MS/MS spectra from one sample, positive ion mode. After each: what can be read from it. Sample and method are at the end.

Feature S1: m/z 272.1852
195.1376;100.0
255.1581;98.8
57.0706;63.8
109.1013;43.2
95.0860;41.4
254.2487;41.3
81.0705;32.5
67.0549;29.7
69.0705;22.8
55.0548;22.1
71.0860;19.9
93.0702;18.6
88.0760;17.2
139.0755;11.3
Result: The ion is C14H26NO4+. Confidence 0.99. RT = 2.8 min.
Fragment ions: 55.0548: C4H7+ | 57.0706: C4H9+ | 67.0549: C5H7+ | 69.0705: C5H9+ | 71.0860: C5H11+ | 81.0705: C6H9+ | 93.0702: C7H9+ | 95.0860: C7H11+ | 109.1013: C8H13+ | 139.0755: C8H11O2+ | 195.1376: C12H19O2+ loss of C2H7NO2 | 255.1581: C14H23O4+ loss of NH3

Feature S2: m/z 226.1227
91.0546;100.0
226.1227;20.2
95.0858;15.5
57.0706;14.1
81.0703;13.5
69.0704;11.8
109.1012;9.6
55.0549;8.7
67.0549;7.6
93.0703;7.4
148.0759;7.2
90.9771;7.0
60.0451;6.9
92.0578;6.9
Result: The ion is C15H16NO+. Confidence 1.00. RT = 2.8 min.
Fragment ions: 55.0549: C4H7+ | 57.0706: C4H9+ | 60.0451: C2H6NO+ | 67.0549: C5H7+ | 69.0704: C5H9+ | 81.0703: C6H9+ | 91.0546: C7H7+ | 93.0703: C7H9+ | 95.0858: C7H11+ | 148.0759: C9H10NO+ loss of C6H6 | 226.1227: precursor

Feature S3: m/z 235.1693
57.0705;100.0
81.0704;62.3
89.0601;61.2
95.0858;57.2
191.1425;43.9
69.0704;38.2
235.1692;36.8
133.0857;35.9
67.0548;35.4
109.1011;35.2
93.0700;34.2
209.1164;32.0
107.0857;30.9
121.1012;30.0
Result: Ion C15H23O2+, likely [M+H]+ of C15H22O2; structure open. Confidence 0.92. RT = 2.8 min.
Fragment ions: 57.0705: C4H9+ | 67.0548: C5H7+ | 69.0704: C5H9+ | 81.0704: C6H9+ | 93.0700: C7H9+ | 95.0858: C7H11+ | 107.0857: C8H11+ | 109.1011: C8H13+ | 121.1012: C9H13+ | 191.1425: C13H19O+ loss of C2H4O | 235.1692: precursor

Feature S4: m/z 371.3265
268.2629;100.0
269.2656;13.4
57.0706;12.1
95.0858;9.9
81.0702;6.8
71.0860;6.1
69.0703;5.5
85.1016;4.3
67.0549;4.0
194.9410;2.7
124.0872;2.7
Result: Myristamidopropyl betaine, C21H43N2O3, [M]+, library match (level 2). SMILES C(CC[N+](C)(C)CC(=O)O)NC(=O)CCCCCCCCCCCCC The spectrum does not place double bonds or branches. RT = 2.8 min.
Fragment ions: 57.0706: C4H9+ | 67.0549: C5H7+ | 69.0703: C5H9+ | 71.0860: C5H11+ | 81.0702: C6H9+ | 85.1016: C6H13+ | 95.0858: C7H11+ | 268.2629: C17H34NO+

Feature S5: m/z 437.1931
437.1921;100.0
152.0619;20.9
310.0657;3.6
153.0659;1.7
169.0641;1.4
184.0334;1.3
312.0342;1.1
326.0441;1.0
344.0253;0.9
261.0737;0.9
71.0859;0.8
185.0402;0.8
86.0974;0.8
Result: Not annotated. RT = 2.9 min

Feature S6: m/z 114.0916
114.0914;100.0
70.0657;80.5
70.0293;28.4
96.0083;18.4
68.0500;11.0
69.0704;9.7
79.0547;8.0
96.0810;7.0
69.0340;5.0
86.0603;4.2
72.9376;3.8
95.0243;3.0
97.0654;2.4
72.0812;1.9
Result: The ion is C6H12NO+. Confidence 0.93. RT = 2.9 min.
Fragment ions: 68.0500: C4H6N+ loss of C2H6O | 69.0340: C4H5O+ loss of C2H7N | 69.0704: C5H9+ loss of CH3NO | 70.0293: C3H4NO+ loss of C3H8 | 70.0657: C4H8N+ loss of C2H4O | 79.0547: C6H7+ loss of H2O + NH3 | 86.0603: C4H8NO+ loss of C2H4 | 96.0810: C6H10N+ loss of H2O | 114.0914: precursor

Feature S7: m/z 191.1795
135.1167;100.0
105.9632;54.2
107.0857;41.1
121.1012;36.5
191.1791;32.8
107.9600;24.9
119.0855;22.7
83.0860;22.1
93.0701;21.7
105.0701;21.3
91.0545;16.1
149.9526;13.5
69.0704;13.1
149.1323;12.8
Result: The ion is C14H23+. May be an in-source fragment. Confidence 1.00. RT = 2.9 min.
Fragment ions: 69.0704: C5H9+ | 83.0860: C6H11+ | 91.0545: C7H7+ | 93.0701: C7H9+ loss of C7H14 | 105.0701: C8H9+ loss of C6H14 | 107.0857: C8H11+ loss of C6H12 | 119.0855: C9H11+ loss of C5H12 | 121.1012: C9H13+ loss of C5H10 | 135.1167: C10H15+ loss of C4H8 | 149.1323: C11H17+ loss of C3H6 | 191.1791: precursor

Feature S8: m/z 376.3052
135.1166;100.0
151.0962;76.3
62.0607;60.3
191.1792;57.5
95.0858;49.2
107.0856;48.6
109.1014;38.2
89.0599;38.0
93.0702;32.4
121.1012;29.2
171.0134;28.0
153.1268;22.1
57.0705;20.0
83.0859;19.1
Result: The ion is C20H42NO5+. Confidence 0.93. RT = 2.9 min.
Fragment ions: 57.0705: C4H9+ | 83.0859: C6H11+ | 93.0702: C7H9+ | 95.0858: C7H11+ | 107.0856: C8H11+ | 109.1014: C8H13+ | 121.1012: C9H13+ | 135.1166: C10H15+ | 151.0962: C6H15O4+ | 153.1268: C10H17O+ | 191.1792: C14H23+

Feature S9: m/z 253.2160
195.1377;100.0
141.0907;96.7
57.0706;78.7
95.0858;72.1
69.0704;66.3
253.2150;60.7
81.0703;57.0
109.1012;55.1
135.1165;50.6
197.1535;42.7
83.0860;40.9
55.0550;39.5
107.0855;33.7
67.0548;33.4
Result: The ion is C16H29O2+. Confidence 1.00. RT = 2.9 min.
Fragment ions: 55.0550: C4H7+ | 57.0706: C4H9+ | 67.0548: C5H7+ | 69.0704: C5H9+ | 81.0703: C6H9+ | 83.0860: C6H11+ | 95.0858: C7H11+ | 107.0855: C8H11+ | 109.1012: C8H13+ | 135.1165: C10H15+ | 141.0907: C8H13O2+ | 195.1377: C12H19O2+ loss of C4H10 | 197.1535: C12H21O2+ loss of C4H8 | 253.2150: precursor

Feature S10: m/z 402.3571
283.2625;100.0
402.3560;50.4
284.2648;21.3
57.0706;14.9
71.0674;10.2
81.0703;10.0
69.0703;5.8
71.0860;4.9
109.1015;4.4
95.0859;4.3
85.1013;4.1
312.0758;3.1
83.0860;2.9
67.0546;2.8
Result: The ion is C23H48NO4+. Confidence 0.99. RT = 2.9 min.
Fragment ions: 57.0706: C4H9+ | 69.0703: C5H9+ | 71.0860: C5H11+ | 81.0703: C6H9+ | 85.1013: C6H13+ | 95.0859: C7H11+ | 109.1015: C8H13+ | 283.2625: C18H35O2+ | 402.3560: precursor
Chance of each structure for C23H48NO4 [M]+: 2-hexadecanoyloxyethyl-bis(2-hydroxyethyl)-methylazanium, CCCCCCCCCCCCCCCC(=O)OCC[N+](C)(CCO)CCO (0.37) | other (0.63)

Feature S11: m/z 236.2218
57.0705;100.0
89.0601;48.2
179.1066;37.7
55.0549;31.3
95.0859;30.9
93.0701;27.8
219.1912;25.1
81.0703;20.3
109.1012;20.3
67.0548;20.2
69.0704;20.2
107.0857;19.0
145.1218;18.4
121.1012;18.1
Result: Ion C12H30NO3+, likely [M+NH4]+ of C12H26O3; structure open. Confidence 0.99. RT = 3.0 min.
Fragment ions: 55.0549: C4H7+ | 57.0705: C4H9+ | 67.0548: C5H7+ | 69.0704: C5H9+ | 81.0703: C6H9+ | 93.0701: C7H9+ | 95.0859: C7H11+ | 107.0857: C8H11+ | 109.1012: C8H13+ | 121.1012: C9H13+
Chance of each structure for C12H26O3 [M+NH4]+: 1-[2-(2-butoxyethoxy)ethoxy]butane, CCCCOCCOCCOCCCC (0.39) | other (0.61)

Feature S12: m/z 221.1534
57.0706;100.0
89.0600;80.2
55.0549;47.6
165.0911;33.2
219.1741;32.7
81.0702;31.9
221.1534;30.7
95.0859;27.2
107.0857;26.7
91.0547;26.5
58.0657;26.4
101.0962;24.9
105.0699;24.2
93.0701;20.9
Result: The ion is C14H21O2+. Confidence 1.00. RT = 3.0 min.
Fragment ions: 55.0549: C4H7+ | 57.0706: C4H9+ | 81.0702: C6H9+ | 91.0547: C7H7+ | 93.0701: C7H9+ | 95.0859: C7H11+ | 101.0962: C6H13O+ | 105.0699: C8H9+ | 107.0857: C8H11+ | 165.0911: C10H13O2+ loss of C4H8 | 221.1534: precursor

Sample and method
Mass spectrometer: Q Exactive Plus
Run type: pooled QC
Method: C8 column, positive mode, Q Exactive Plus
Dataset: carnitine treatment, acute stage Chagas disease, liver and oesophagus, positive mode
